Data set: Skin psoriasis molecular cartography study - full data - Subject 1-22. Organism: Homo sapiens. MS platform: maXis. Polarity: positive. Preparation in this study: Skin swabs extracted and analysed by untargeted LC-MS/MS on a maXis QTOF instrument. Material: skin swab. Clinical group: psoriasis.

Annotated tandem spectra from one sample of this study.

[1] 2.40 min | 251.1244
peakList = {95.0864: (0.08, "C7H11+"), 184.2016: 0.03, 189.2369: 0.03, 251.1239: (1.00, "C12H20NaO4+ precursor")}
ID: Composition C12H20NaO4+; not identified further. This ion alone may not settle the call.

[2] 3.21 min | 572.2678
peakList = {167.0715: (0.76, "C12H9N+•"), 168.0729: 0.22, 187.0737: 0.27, 199.1467: (0.11, "C15H19+"), 219.0990: 0.21, 237.1107: (0.13, "C13H17O4+"), 268.0727: (0.12, "C16H12O4+•"), 277.1108: (0.11, "C18H15NO2+•"), 323.1235: 0.14, 343.1087: 0.15, 351.1209: 0.11, 355.1663: 0.20, 387.1826: 0.27, 405.1900: (0.92, "C22H29O7+"), 406.1927: 0.44, 423.1989: (1.00, "C22H31O8+"), 424.2036: 0.16, 572.2732: (0.15, "C27H42NO12+ precursor")}
ID: Composition C27H42NO12+; not identified further.

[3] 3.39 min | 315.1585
peakList = {105.0694: 0.02, 107.0495: (1.00, "C7H7O+"), 108.0527: 0.10, 133.0645: (0.48, "C9H9O+"), 134.0668: 0.08, 149.0580: 0.12, 149.0804: 0.02, 150.0633: 0.02, 165.0883: 0.05, 177.0903: (0.18, "C11H13O2+"), 191.1075: (0.17, "C12H15O2+"), 192.1022: 0.02, 279.1350: 0.08, 280.1397: 0.02, 283.0953: 0.02, 297.1489: (0.32, "C19H21O3+ (H2O lost)"), 298.1536: 0.07, 299.0795: 0.02}
ID: Composition C19H23O4+; not identified further. Possibly formed in the source.

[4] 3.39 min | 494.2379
peakList = {107.0490: (0.34, "C7H7O+"), 133.0661: 0.27, 149.0585: (0.10, "C9H9O2+"), 169.0543: 0.10, 191.1064: (0.23, "C12H15O2+"), 207.0654: (0.10, "C11H11O4+"), 229.0526: 0.13, 272.0981: (0.12, "C8H18NO9+"), 279.1205: (0.10, "C15H19O5+"), 286.1392: (0.10, "C14H22O6+•"), 297.1504: 0.77, 298.1505: (0.14, "C11H24NO8+"), 298.1834: (0.16, "C12H28NO7+"), 315.1591: (1.00, "C19H23O4+"), 316.1615: 0.28, 354.1196: (0.11, "C16H20NO8+"), 371.0806: 0.10, 433.1693: (0.10, "C22H27NO8+•")}
ID: Composition C25H36NO9+; not identified further.

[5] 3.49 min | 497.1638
peakList = {107.0520: 0.07, 140.0665: 0.05, 145.0475: 0.05, 147.1128: 0.05, 151.0396: (1.00, "C8H7O3+"), 152.0457: 0.08, 154.0629: 0.06, 169.0472: 0.31, 170.0501: 0.08, 185.0808: (0.67, "C9H13O4+"), 209.0802: (0.05, "C11H13O4+"), 253.0693: (0.08, "C12H13O6+"), 276.0875: 0.05, 295.0792: (0.21, "C14H15O7+"), 296.0834: 0.04, 313.0891: (0.59, "C14H17O8+"), 314.0966: 0.06, 495.2889: 0.05}
ID: Likely formula C23H28O12 ([M+H]+, ion C23H29O12+).
Chance of each structure for C23H28O12 [M+H]+: 0.44 COc1cc(C(=O)OCC2OC(Oc3cc(OC)c(OC)c(OC)c3)C(O)C(O)C2O)ccc1O; 0.56 other

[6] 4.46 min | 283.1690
peakList = {107.0488: (1.00, "C7H7O+"), 108.0514: 0.06, 121.0648: 0.02, 133.0645: (0.05, "C9H9O+"), 147.0805: (0.05, "C10H11O+"), 148.0840: 0.01, 175.1109: 0.02, 189.1263: (0.30, "C13H17O+ (C6H6O lost)"), 190.1310: 0.05, 265.1559: 0.01, 283.1687: (0.91, "C19H23O2+ precursor")}
ID: Composition C19H23O2+; not identified further.
Chance of each structure for C19H24O3 [M+H-H2O]+: 0.10 Centrolobol, Oc1ccc(CCCCC(O)CCc2ccc(O)cc2)cc1; 0.90 other

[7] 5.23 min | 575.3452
peakList = {125.0959: (0.19, "C8H13O+"), 171.1005: (0.14, "C9H15O3+"), 189.1121: (0.47, "C9H17O4+"), 217.1458: 0.07, 227.1270: (0.43, "C12H19O4+"), 245.1400: (0.31, "C12H21O5+"), 369.2269: (0.32, "C20H33O6+"), 370.2256: 0.18, 387.2368: (1.00, "C20H35O7+"), 388.2428: 0.28, 415.2326: (0.52, "C21H35O8+"), 416.2343: 0.12, 539.3171: (0.35, "C29H47O9+ (2 H2O lost)"), 555.3492: 0.13, 557.3298: (0.50, "C29H49O10+ (H2O lost)"), 558.3418: (0.29, "C29H50O10+•"), 559.3394: 0.17, 575.3394: (0.24, "C29H51O11+ precursor")}
ID: Likely formula C29H50O11 ([M+H]+, ion C29H51O11+). Likely class: Glycerolipids.

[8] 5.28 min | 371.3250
peakList = {211.2039: 0.01, 268.2626: (1.00, "C17H34NO+"), 269.2650: 0.19, 270.2684: 0.01, 371.3248: (0.21, "C21H43N2O3+ precursor")}
ID: Composition C21H43N2O3+; not identified further.

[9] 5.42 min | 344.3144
peakList = {108.0835: 0.03, 225.2210: (0.10, "C15H29O+"), 242.2485: (0.04, "C15H32NO+"), 263.2693: 0.04, 265.2445: 0.04, 278.2873: 0.17, 279.2880: 0.04, 290.2827: (0.04, "C20H36N+ (3 H2O lost)"), 291.2642: 0.07, 306.2801: 0.08, 308.2952: (1.00, "C20H38NO+ (2 H2O lost)"), 309.2959: 0.31, 310.2997: 0.03, 326.3073: (0.35, "C20H40NO2+ (H2O lost)"), 327.3132: 0.13, 341.1183: 0.03, 342.2914: 0.03, 344.3172: (0.31, "C20H42NO3+ precursor")}
ID: Likely formula C20H41NO3 ([M+H]+, ion C20H42NO3+).

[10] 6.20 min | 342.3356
peakList = {86.0356: 0.16, 97.0692: 0.11, 135.1145: 0.28, 154.0945: 0.10, 163.0738: 0.10, 211.2037: 0.12, 222.2312: 0.11, 229.1460: 0.08, 245.0740: 0.09, 262.1166: 0.09, 265.2143: 0.13, 266.2959: 0.12, 270.0788: 0.11, 307.2387: 0.10, 309.2012: 0.13, 324.3242: (1.00, "C21H42NO+ (H2O lost)"), 325.3235: 0.25, 342.3310: 0.17}
ID: Composition C21H44NO2+; not identified further.

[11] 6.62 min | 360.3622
peakList = {91.0541: (0.07, "C7H7+"), 195.1256: 0.01, 257.2455: 0.01, 268.3000: (0.20, "C18H38N+ (C7H8 lost)"), 269.3045: 0.03, 360.3616: (1.00, "C25H46N+ precursor")}
ID: [M]+ of C25H46N: Cetalkonium, CCCCCCCCCCCCCCCC[N+](C)(C)Cc1ccccc1, or an isomer much like it.
Chance of each structure for C25H46N [M]+: 0.97 Cetalkonium, CCCCCCCCCCCCCCCC[N+](C)(C)Cc1ccccc1; 0.03 other

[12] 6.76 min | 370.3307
peakList = {88.0756: (0.08, "C4H10NO+"), 106.0856: (0.81, "C4H12NO2+"), 169.0879: 0.07, 189.1170: 0.06, 195.1754: (0.05, "C13H23O+"), 224.1012: 0.09, 235.0909: 0.07, 245.0726: 0.06, 247.2417: 0.07, 263.0761: 0.07, 277.1663: 0.06, 298.1727: 0.08, 309.2808: (0.06, "C20H37O2+ (C2H7NO lost)"), 310.2762: (0.07, "C19H36NO2+ (C3H8O lost)"), 311.2869: 0.09, 353.3091: 0.07, 357.0426: 0.06, 370.3315: (1.00, "C22H44NO3+ precursor")}
ID: Composition C22H44NO3+; not identified further.

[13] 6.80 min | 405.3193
peakList = {95.0852: (0.24, "C7H11+"), 109.0981: 0.09, 111.1195: 0.07, 119.0687: 0.06, 131.0724: 0.16, 149.0845: 0.06, 217.0311: 0.05, 227.2023: 0.09, 239.2359: (0.13, "C16H31O+"), 259.1596: 0.07, 313.2735: (0.96, "C19H37O3+ (C3H8O3 lost)"), 314.2804: 0.16, 385.2928: 0.10, 386.2954: 0.05, 387.3103: (1.00, "C22H43O5+ (H2O lost)"), 388.3107: 0.22, 391.3354: 0.06, 403.2998: 0.10}
ID: Likely formula C22H44O6 ([M+H]+, ion C22H45O6+).
Chance of each structure for C22H44O6 [M+H]+: 0.45 [3-(2,3-dihydroxypropoxy)-2-hydroxypropyl] hexadecanoate, CCCCCCCCCCCCCCCC(=O)OCC(O)COCC(O)CO; 0.55 other

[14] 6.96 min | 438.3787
peakList = {89.0613: 0.04, 91.0545: 0.03, 95.0474: 0.03, 133.0868: 0.19, 151.0992: 0.04, 177.1182: 0.08, 195.1187: 0.05, 196.1286: 0.03, 221.1386: 0.06, 239.1496: (0.26, "C10H23O6+"), 240.1569: 0.03, 271.2575: 0.04, 377.3263: (0.09, "C21H45O5+ (C2H7NO lost)"), 421.3510: (1.00, "C23H49O6+ (NH3 lost)"), 422.3570: 0.35, 423.3516: 0.05, 423.3818: 0.04, 438.3805: (0.23, "C23H52NO6+ precursor")}
ID: Likely formula C23H48O6 ([M+NH4]+, ion C23H52NO6+). Likely class: Organooxygen compounds.
Chance of each structure for C23H48O6 [M+NH4]+: 0.37 2-[2-[2-[2-(2-tridecoxyethoxy)ethoxy]ethoxy]ethoxy]ethanol, CCCCCCCCCCCCCOCCOCCOCCOCCOCCO; 0.03 CCCCCCCCCCC(C)COCCOCCOCCOCCOCCO (in silico); 0.60 other

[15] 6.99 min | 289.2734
peakList = {85.1054: 0.06, 89.0590: 0.55, 107.0018: 0.01, 107.0703: (1.00, "C4H11O3+"), 113.1325: (0.04, "C8H17+"), 131.0884: 0.04, 215.0860: 0.05, 227.1650: 0.04, 229.2460: 0.04}
ID: Likely formula C17H36O3 ([M+H]+, ion C17H37O3+).
Chance of each structure for C17H36O3 [M+H]+: 0.39 2-(2-tridecoxyethoxy)ethanol, CCCCCCCCCCCCCOCCOCCO; 0.04 2-[2-(11-methyldodecoxy)ethoxy]ethanol, CC(C)CCCCCCCCCCOCCOCCO; 0.57 other

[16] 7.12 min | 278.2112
peakList = {150.0530: 0.01, 151.0626: (0.04, "C8H9NO2+•"), 152.0560: 0.01, 166.0871: (0.38, "C9H12NO2+ (*OC(=O)c1ccc(N(C)C)cc1)"), 167.0904: 0.03, 168.0945: 0.01, 278.2119: (1.00, "C17H28NO2+ precursor")}
ID: C17H27NO2, seen as [M+H]+; assigned to 2-Ethylhexyl 4-(dimethylamino)benzoate, CCCCC(CC)COC(=O)c1ccc(N(C)C)cc1. Likely class: Benzene and substituted derivatives.
Chance of each structure for C17H27NO2 [M+H]+: 0.96 2-Ethylhexyl 4-(dimethylamino)benzoate, CCCCC(CC)COC(=O)c1ccc(N(C)C)cc1; 0.04 other

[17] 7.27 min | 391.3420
peakList = {89.0604: 0.11, 107.0705: (0.08, "C4H11O3+"), 111.1177: (0.04, "C8H15+"), 113.1319: (0.04, "C8H17+"), 127.1417: 0.03, 133.0859: 0.21, 141.1609: 0.04, 151.0929: 0.03, 177.1101: 0.12, 178.1188: 0.06, 183.2122: 0.02, 195.1220: (0.49, "C8H19O5+"), 196.1275: 0.03, 197.2272: (0.07, "C14H29+"), 251.0424: 0.03, 285.2743: 0.15, 389.2672: 0.03, 391.3387: (1.00, "C22H47O5+ precursor")}
ID: Likely formula C22H46O5 ([M+H]+, ion C22H47O5+).
Chance of each structure for C22H46O5 [M+H]+: 0.48 2-[2-[2-(2-tetradecoxyethoxy)ethoxy]ethoxy]ethanol, CCCCCCCCCCCCCCOCCOCCOCCOCCO; 0.52 other

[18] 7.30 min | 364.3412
peakList = {87.0421: 0.03, 89.0591: 0.10, 107.0698: (0.05, "C4H11O3+"), 111.1137: 0.02, 133.0839: 0.10, 151.0965: (0.57, "C6H15O4+"), 177.0653: 0.02, 204.0719: 0.03, 205.0482: 0.02, 226.1071: 0.02, 233.1211: 0.03, 285.2802: 0.02, 303.2890: 0.02, 347.1877: 0.02, 347.2690: 0.02, 347.3158: (1.00, "C20H43O4+ (NH3 lost)"), 348.3174: 0.27, 349.3315: 0.04}
ID: Composition C20H46NO4+; not identified further. This ion alone may not settle the call.

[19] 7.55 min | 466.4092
peakList = {85.0992: 0.03, 89.0606: 0.03, 109.1025: 0.01, 133.0846: 0.09, 134.0920: 0.02, 177.1099: 0.03, 195.1220: 0.03, 211.2468: 0.02, 239.1521: 0.17, 285.2257: 0.01, 299.2968: 0.03, 343.3225: 0.02, 344.3155: 0.02, 362.3314: 0.02, 449.3822: (1.00, "C25H53O6+ (NH3 lost)"), 450.3885: 0.21, 451.3891: 0.06, 466.4097: (0.22, "C25H56NO6+ precursor")}
ID: Composition C25H56NO6+; not identified further. This ion alone may not settle the call.

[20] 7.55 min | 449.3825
peakList = {86.1015: 0.06, 89.0570: 0.14, 127.1486: (0.10, "C9H19+"), 133.0840: 0.47, 141.1613: 0.07, 149.1376: 0.07, 161.1366: 0.06, 177.1135: 0.34, 178.1169: 0.07, 191.1117: 0.06, 239.1474: (0.95, "C10H23O6+"), 240.1460: 0.07, 283.2640: 0.10, 299.2935: (0.21, "C19H39O2+"), 344.3226: 0.08, 413.3370: 0.07, 447.3030: 0.08, 449.3852: (1.00, "C25H53O6+ precursor")}
ID: Likely formula C25H52O6 ([M+H]+, ion C25H53O6+).
Chance of each structure for C25H52O6 [M+H]+: 0.43 CCCCCCCCCCCCCCCOCCOCCOCCOCCOCCO; 0.06 CCCCCCCCCCOCCOCCOCCOCCOCCOCCCCC; 0.05 CCCCCCCCOCCOCCOCCOCCOCCOCCCCCCC; 0.46 other

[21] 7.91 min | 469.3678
peakList = {95.0498: (0.07, "C6H7O+"), 145.1198: 0.09, 149.1354: 0.06, 175.1489: (0.17, "C13H19+"), 187.0372: 0.15, 187.1466: (0.11, "C14H19+"), 189.1598: 0.11, 191.1849: 0.07, 193.1264: 0.07, 201.1608: 0.10, 203.1829: 0.13, 243.0996: (1.00, "C15H15O3+"), 244.1066: 0.11, 355.2260: (0.28, "C23H31O3+"), 356.2341: 0.08, 451.3544: (0.09, "C31H47O2+ (H2O lost)"), 467.3562: 0.17, 469.3677: (0.33, "C31H49O3+ precursor")}
ID: Composition C31H49O3+; not identified further.

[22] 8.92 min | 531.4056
peakList = {85.1016: (0.05, "C6H13+"), 97.1013: (0.09, "C7H13+"), 104.9997: (0.31, "C3H5O2S+"), 111.1156: (0.09, "C8H15+"), 113.1368: 0.03, 123.0103: (0.16, "C3H7O3S+"), 125.1294: 0.03, 169.1974: 0.07, 170.1972: 0.03, 249.1397: 0.03, 273.1887: (0.34, "C15H29O2S+"), 274.1832: 0.04, 291.2008: (0.18, "C15H31O3S+"), 292.2051: 0.08, 345.2082: (0.27, "C18H33O4S+"), 346.2060: 0.05, 513.3822: 0.03, 531.4106: (1.00, "C30H59O5S+ precursor")}
ID: Likely formula C30H58O5S ([M+H]+, ion C30H59O5S+). Likely class: Carboxylic acids and derivatives.
Chance of each structure for C30H58O5S [M+H]+: 0.14 CCCCCCCCCCCCOC(=O)CCSCCC(=O)OCCCCCCCCCCCCO (in silico); 0.13 Didodecyl 3,3'-sulphinylbispropionate, CCCCCCCCCCCCOC(=O)CC[S+]([O-])CCC(=O)OCCCCCCCCCCCC; 0.08 CCCCCCCCCCCCOC(=O)CCSCCC(=O)OCCCCCCC(O)CCCCC; 0.65 other
